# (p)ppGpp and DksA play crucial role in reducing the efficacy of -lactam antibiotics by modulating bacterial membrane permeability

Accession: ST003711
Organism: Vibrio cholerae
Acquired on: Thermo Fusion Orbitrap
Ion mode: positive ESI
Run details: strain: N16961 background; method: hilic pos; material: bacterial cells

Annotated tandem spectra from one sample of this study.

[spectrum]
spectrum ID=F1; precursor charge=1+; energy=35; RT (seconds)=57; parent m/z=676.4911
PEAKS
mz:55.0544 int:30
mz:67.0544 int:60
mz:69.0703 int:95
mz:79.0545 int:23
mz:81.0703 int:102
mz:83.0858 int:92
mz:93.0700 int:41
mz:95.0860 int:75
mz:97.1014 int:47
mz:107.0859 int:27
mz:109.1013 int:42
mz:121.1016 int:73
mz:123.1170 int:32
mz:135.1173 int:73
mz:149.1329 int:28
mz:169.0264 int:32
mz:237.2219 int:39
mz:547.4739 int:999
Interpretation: Composition C36H71NO8P+; not identified further. Likely class: Glycerophospholipids. Estimated probability 0.97.
Assigned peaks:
  67.0544 C5H7+
  69.0703 C5H9+
  81.0703 C6H9+
  83.0858 C6H11+
  93.0700 C7H9+
  95.0860 C7H11+
  97.1014 C7H13+
  109.1013 C8H13+
  121.1016 C9H13+
  135.1173 C10H15+
  547.4739 C35H63O4+

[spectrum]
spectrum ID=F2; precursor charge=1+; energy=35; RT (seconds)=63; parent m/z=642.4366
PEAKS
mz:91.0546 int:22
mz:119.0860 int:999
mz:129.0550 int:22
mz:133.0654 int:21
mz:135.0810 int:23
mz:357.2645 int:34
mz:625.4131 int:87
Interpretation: Best formula C38H56O7 as [M+NH4]+; not identified further.
Assigned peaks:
  119.0860 C9H11+
  625.4131 C38H57O7+

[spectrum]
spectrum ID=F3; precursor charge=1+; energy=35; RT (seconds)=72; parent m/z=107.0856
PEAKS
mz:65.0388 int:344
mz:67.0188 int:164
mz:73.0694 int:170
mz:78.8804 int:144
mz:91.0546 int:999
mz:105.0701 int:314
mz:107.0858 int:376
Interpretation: Composition C8H11+; not identified further. Estimated probability 1.00.
Assigned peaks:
  65.0388 C5H5+
  91.0546 C7H7+
  107.0858 C8H11+ (precursor)

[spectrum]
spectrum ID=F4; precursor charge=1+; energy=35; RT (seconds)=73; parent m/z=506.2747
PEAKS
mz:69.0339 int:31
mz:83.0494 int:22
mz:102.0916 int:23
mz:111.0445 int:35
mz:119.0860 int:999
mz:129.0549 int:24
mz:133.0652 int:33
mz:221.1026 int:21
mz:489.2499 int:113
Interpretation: Likely formula C27H36O8 ([M+NH4]+, ion C27H40NO8+). Estimated probability 0.82.
Assigned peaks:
  119.0860 C9H11+
  489.2499 C27H37O8+

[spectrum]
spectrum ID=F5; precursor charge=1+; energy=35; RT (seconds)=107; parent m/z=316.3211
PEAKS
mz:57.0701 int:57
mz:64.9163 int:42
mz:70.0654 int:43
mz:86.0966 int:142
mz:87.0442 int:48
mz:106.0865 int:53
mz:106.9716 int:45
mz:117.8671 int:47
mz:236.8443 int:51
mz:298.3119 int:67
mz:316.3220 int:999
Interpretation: Composition C19H42NO2+; not identified further. Estimated probability 0.99.
Assigned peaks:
  57.0701 C4H9+
  87.0442 C4H7O2+
  298.3119 C19H40NO+
  316.3220 C19H42NO2+ (precursor)

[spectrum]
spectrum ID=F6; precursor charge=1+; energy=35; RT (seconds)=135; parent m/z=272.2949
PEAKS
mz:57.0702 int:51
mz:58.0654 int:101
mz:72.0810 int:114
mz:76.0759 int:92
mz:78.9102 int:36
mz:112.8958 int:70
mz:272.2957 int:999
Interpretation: Composition C17H38NO+; not identified further. Estimated probability 0.98.
Ranked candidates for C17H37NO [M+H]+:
  9-(dibutylamino)nonan-1-ol, CCCCN(CCCC)CCCCCCCCCO 0.14
  2-[methyl(tetradecyl)amino]ethanol, CCCCCCCCCCCCCCN(C)CCO 0.05
  not listed 0.81
Assigned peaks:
  57.0702 C4H9+
  58.0654 C3H8N+
  72.0810 C4H10N+
  76.0759 C3H10NO+
  272.2957 C17H38NO+ (precursor)

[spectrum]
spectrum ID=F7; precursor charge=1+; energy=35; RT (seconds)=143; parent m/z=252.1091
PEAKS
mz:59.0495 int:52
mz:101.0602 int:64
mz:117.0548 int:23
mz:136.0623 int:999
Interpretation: [M+H]+ of Deoxyadenosine (C10H13N5O3); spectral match. Nc1ncnc2c1ncn2C1CC(O)C(CO)O1 The spectrum does not separate it from 5'-deoxyadenosine (CC1OC(n2cnc3c(N)ncnc32)C(O)C1O). (Nucleosides, nucleotides, and analogues / Purine nucleosides).
Assigned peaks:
  117.0548 C5H9O3+
  136.0623 C5H6N5+

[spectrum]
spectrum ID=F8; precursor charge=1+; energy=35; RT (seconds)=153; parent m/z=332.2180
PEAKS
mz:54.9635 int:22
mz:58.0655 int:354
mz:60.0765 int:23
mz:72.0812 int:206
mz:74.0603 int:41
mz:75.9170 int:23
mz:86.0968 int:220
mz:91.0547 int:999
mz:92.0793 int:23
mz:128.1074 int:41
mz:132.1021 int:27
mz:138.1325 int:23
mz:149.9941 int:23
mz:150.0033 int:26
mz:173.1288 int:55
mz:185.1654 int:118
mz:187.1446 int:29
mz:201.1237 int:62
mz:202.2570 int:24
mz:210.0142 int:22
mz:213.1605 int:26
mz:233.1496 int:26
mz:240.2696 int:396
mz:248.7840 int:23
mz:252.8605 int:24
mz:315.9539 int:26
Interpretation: Likely formula C15H29N3O5 ([M+H]+, ion C15H30N3O5+). Estimated probability 0.94.
Ranked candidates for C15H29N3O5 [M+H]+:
  Ile-Thr-Val, CCC(C)C(N)C(=O)NC(C(=O)NC(C(=O)O)C(C)C)C(C)O 0.50
  Leu-Thr-Val, CC(C)CC(N)C(=O)NC(C(=O)NC(C(=O)O)C(C)C)C(C)O 0.08
  not listed 0.42
Assigned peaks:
  58.0655 C3H8N+
  72.0812 C4H10N+
  74.0603 C3H8NO+
  86.0968 C5H12N+
  91.0547 C7H7+
  128.1074 C7H14NO+
  173.1288 C8H17N2O2+
  185.1654 C10H21N2O+
  201.1237 C9H17N2O3+

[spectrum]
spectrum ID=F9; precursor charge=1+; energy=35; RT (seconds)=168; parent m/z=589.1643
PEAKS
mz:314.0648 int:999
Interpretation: Composition C22H34KN2O14+; not identified further. This ion alone may not settle the call. Estimated probability 0.92.
Assigned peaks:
  314.0648 C11H17KNO7+

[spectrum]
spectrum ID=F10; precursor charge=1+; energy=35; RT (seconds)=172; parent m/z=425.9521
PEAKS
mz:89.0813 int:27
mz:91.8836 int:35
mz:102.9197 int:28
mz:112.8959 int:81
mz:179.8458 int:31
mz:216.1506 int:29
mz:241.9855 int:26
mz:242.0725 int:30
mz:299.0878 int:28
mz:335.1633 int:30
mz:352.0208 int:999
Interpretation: No annotation.

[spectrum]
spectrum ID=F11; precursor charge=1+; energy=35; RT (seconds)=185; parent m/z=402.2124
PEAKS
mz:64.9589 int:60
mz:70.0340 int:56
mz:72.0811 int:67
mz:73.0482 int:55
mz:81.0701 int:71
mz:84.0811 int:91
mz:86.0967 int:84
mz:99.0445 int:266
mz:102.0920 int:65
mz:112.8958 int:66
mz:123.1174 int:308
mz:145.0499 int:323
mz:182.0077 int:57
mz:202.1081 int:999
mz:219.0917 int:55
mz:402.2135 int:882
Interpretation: Likely formula C19H31NO8 ([M+H]+, ion C19H32NO8+). Likely class: Carboxylic acids and derivatives. Estimated probability 0.94.
Ranked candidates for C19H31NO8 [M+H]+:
  CC1(C)CC(OC(=O)CCC(=O)O)CC(C)(C)N1CCOC(=O)CCC(=O)O (in silico) 0.22
  not listed 0.78
Assigned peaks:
  72.0811 C4H10N+
  81.0701 C6H9+
  84.0811 C5H10N+
  86.0967 C5H12N+
  99.0445 C5H7O2+
  102.0920 C5H12NO+
  123.1174 C9H15+
  145.0499 C6H9O4+
  202.1081 C9H16NO4+
  402.2135 C19H32NO8+ (precursor)

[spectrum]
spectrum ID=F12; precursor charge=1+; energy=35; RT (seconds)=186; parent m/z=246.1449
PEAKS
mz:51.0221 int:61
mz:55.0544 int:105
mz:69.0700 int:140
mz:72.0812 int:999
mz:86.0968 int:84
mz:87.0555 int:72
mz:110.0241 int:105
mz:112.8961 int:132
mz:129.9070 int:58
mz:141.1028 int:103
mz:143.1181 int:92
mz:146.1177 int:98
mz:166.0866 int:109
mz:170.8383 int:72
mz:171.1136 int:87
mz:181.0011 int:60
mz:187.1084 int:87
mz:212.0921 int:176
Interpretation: Likely formula C10H19N3O4 ([M+H]+, ion C10H20N3O4+). Likely class: Carboxylic acids and derivatives. Estimated probability 0.98.
Assigned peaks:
  55.0544 C4H7+
  69.0700 C5H9+
  72.0812 C4H10N+
  86.0968 C5H12N+
  87.0555 C3H7N2O+
  110.0241 C5H4NO2+
  141.1028 C7H13N2O+
  143.1181 C7H15N2O+
  146.1177 C7H16NO2+
  166.0866 C9H12NO2+
  171.1136 C8H15N2O2+
  187.1084 C8H15N2O3+

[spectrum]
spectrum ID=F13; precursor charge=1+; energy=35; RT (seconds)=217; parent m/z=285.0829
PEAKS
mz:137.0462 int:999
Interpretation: Likely formula C10H12N4O6 ([M+H]+, ion C10H13N4O6+). Likely class: Purine nucleosides. Estimated probability 0.97.
Ranked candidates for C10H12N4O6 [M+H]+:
  O=c1[nH]cnc2c1ncn2C1(O)OC(CO)C(O)C1O 0.25
  O=c1[nH]cnc2c1ncn2C1OC(C(O)O)C(O)C1O 0.07
  not listed 0.68
Assigned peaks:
  137.0462 C5H5N4O+

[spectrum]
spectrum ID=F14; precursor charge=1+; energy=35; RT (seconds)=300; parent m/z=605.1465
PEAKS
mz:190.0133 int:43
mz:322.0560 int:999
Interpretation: Composition C20H26KN10O10+; not identified further. This ion alone may not settle the call. Estimated probability 0.91.
Assigned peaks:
  190.0133 C5H5KN5O+

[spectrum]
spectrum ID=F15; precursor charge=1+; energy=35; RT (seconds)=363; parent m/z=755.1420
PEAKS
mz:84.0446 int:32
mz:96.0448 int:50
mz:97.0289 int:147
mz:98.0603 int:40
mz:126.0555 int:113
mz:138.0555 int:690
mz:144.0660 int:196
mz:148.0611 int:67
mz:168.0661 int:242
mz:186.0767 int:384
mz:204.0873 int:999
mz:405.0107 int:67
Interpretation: Ion C22H35N4O23S+; neutral C22H34N4O23S, RDBE 8; structure open.
Assigned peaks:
  96.0448 C5H6NO+
  97.0289 C5H5O2+
  98.0603 C5H8NO+
  126.0555 C6H8NO2+
  138.0555 C7H8NO2+
  144.0660 C6H10NO3+
  148.0611 C5H10NO4+
  168.0661 C8H10NO3+
  186.0767 C8H12NO4+
  204.0873 C8H14NO5+

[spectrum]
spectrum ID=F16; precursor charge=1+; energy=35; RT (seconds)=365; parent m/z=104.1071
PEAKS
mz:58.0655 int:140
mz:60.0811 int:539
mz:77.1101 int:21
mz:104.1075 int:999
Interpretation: Composition C5H14NO+; not identified further. Likely class: Organonitrogen compounds. Estimated probability 1.00.
Assigned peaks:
  58.0655 C3H8N+
  60.0811 C3H10N+
  104.1075 C5H14NO+ (precursor)

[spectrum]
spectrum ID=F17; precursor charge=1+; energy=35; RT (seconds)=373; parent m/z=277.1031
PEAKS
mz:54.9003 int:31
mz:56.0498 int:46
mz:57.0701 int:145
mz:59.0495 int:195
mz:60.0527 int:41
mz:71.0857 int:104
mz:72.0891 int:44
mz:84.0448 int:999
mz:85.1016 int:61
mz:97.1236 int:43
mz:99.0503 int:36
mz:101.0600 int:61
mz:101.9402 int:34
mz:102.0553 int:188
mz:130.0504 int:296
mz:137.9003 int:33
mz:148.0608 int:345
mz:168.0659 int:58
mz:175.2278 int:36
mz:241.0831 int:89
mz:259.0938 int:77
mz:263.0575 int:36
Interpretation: Tentative: .gamma.-Glutamyl-L-glutamic Acid (C10H16N2O7, [M+H]+), NC(CCC(=O)NC(CCC(=O)O)C(=O)O)C(=O)O, or a close isomer. (Organic acids and derivatives / Carboxylic acids and derivatives).
Assigned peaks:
  56.0498 C3H6N+
  84.0448 C4H6NO+
  102.0553 C4H8NO2+
  130.0504 C5H8NO3+
  148.0608 C5H10NO4+
  168.0659 C8H10NO3+
  241.0831 C10H13N2O5+
  259.0938 C10H15N2O6+

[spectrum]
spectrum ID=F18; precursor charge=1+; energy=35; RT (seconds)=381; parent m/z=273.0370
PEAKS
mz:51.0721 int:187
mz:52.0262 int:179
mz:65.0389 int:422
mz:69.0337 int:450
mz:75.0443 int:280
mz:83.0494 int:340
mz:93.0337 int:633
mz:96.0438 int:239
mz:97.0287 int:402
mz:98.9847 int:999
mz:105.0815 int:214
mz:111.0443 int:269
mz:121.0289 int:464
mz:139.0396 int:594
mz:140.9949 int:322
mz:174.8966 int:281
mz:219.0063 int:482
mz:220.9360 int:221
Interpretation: Likely formula C7H13O9P ([M+H]+, ion C7H14O9P+). Estimated probability 0.89.
Ranked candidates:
  C=C(C(=O)O)C(O)C(O)C(O)COP(=O)(O)O as [M+H]+ (in silico) 0.07
  Sedoheptulose 7-phosphate, O=C(CO)C(O)C(O)C(O)C(O)COP(=O)(O)O as [M+H-H2O]+ 0.03
  not listed 0.90
Assigned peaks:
  65.0389 C5H5+
  69.0337 C4H5O+
  75.0443 C3H7O2+
  83.0494 C5H7O+
  93.0337 C6H5O+
  97.0287 C5H5O2+
  98.9847 H4O4P+
  111.0443 C6H7O2+
  121.0289 C7H5O2+
  139.0396 C7H7O3+
  140.9949 C2H6O5P+
  219.0063 C7H8O6P+

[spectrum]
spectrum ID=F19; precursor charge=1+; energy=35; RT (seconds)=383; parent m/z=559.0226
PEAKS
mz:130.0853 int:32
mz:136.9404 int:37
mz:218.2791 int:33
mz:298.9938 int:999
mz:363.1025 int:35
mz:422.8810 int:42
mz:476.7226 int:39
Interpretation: Composition C12H26KO18P2+; not identified further. This ion alone may not settle the call. Estimated probability 0.97.

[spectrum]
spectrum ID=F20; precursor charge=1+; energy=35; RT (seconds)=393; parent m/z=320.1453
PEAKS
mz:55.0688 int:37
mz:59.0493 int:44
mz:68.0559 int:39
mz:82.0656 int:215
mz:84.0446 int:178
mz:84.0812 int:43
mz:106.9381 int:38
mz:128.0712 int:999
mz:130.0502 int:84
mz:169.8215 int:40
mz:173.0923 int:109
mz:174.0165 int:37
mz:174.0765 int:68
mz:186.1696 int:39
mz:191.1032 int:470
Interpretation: Composition C12H22N3O7+; not identified further. Likely class: Carboxylic acids and derivatives. Estimated probability 1.00.
Assigned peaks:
  59.0493 C3H7O+
  82.0656 C5H8N+
  84.0446 C4H6NO+
  84.0812 C5H10N+
  128.0712 C6H10NO2+
  130.0502 C5H8NO3+
  173.0923 C7H13N2O3+
  174.0765 C7H12NO4+
  191.1032 C7H15N2O4+

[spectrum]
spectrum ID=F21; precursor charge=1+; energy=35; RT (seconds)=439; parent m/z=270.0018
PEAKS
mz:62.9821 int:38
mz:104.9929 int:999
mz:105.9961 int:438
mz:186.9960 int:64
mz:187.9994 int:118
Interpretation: Unassigned.

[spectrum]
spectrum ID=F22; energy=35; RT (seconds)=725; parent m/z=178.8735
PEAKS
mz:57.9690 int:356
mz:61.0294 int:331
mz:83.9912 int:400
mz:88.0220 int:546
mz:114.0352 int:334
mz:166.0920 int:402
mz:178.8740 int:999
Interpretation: No annotation.

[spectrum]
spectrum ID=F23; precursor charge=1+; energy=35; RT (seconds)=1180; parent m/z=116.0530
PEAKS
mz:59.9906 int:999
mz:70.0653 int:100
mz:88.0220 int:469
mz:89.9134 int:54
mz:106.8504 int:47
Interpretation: Composition C5H10NS+; not identified further. Estimated probability 1.00.
Assigned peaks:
  59.9906 CH2NS+
  70.0653 C4H8N+
  88.0220 C3H6NS+
